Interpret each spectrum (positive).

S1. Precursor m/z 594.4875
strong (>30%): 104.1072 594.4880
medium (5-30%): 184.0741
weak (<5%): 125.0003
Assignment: Composition C32H69NO6P+; not identified further. Class: Glycerophospholipids. Observed at 1032 s.

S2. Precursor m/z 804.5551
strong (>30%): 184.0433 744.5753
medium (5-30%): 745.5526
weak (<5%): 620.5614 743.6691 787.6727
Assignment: Composition C46H79NO8P+; not identified further. Class: Glycerophospholipids. Observed at 1021 s.

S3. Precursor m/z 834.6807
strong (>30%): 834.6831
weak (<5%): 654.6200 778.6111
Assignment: [M+Na]+ of HexCer 42:1;O2, C48H93NO8. This ion alone may not settle the call. Observed at 1463 s.

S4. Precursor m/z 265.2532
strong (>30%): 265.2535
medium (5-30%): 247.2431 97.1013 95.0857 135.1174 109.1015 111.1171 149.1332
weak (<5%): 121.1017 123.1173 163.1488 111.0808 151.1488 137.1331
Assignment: Composition C18H33O+; not identified further. Class: Fatty Acyls. Observed at 583 s.

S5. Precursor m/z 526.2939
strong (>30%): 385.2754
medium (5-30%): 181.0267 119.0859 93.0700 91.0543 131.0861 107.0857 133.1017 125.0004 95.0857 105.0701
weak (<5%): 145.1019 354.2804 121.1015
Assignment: Fragments are those of a lysophosphatidylethanolamine. Mass fits LPE 22:6, C27H44NO7P, as [M+H]+. The chain is known only by its carbons and double bonds. Observed at 396 s.

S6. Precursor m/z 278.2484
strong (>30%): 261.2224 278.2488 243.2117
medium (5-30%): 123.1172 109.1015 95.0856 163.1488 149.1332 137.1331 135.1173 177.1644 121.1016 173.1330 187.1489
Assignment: Composition C18H32NO+; not identified further. Observed at 443 s.

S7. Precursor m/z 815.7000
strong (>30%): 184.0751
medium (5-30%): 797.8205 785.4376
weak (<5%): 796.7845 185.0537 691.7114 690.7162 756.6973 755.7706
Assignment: Fragments are those of a sphingomyelin. Mass fits SM 42:1;O2, C47H95N2O6P, as [M+H]+. Only the total of carbons and double bonds is known. Observed at 1428 s.

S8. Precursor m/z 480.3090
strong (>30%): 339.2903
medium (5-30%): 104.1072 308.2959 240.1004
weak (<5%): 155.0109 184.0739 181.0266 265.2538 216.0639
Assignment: Fragments are those of a lysophosphatidylethanolamine. Mass fits LPE 18:1, C23H46NO7P, as [M+H]+. Observed at 479 s.

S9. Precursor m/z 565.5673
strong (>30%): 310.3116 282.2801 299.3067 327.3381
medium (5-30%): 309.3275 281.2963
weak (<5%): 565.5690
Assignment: Composition C36H73N2O2+; not identified further. Class: Fatty Acyls. Observed at 1369 s.

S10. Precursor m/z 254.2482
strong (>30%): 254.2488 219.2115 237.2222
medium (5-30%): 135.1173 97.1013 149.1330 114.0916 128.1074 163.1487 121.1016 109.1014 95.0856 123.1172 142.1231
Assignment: Ion C16H32NO+, likely [M+H]+ of C16H31NO; structure open. Class: Fatty Acyls. Observed at 476 s.

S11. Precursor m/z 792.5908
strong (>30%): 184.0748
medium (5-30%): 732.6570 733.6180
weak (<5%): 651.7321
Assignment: [M+H]+ of PC O-38:6, C46H82NO7P (rule-based lipid annotation). Only the total of carbons and double bonds is known. Observed at 1166 s.

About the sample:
Organism or sample type: Homo sapiens
Acquired on: LTQ Velos ETD
Clinical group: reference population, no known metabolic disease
Material: blood plasma
Method: LC-MS/MS lipidomics positive mode
Dataset: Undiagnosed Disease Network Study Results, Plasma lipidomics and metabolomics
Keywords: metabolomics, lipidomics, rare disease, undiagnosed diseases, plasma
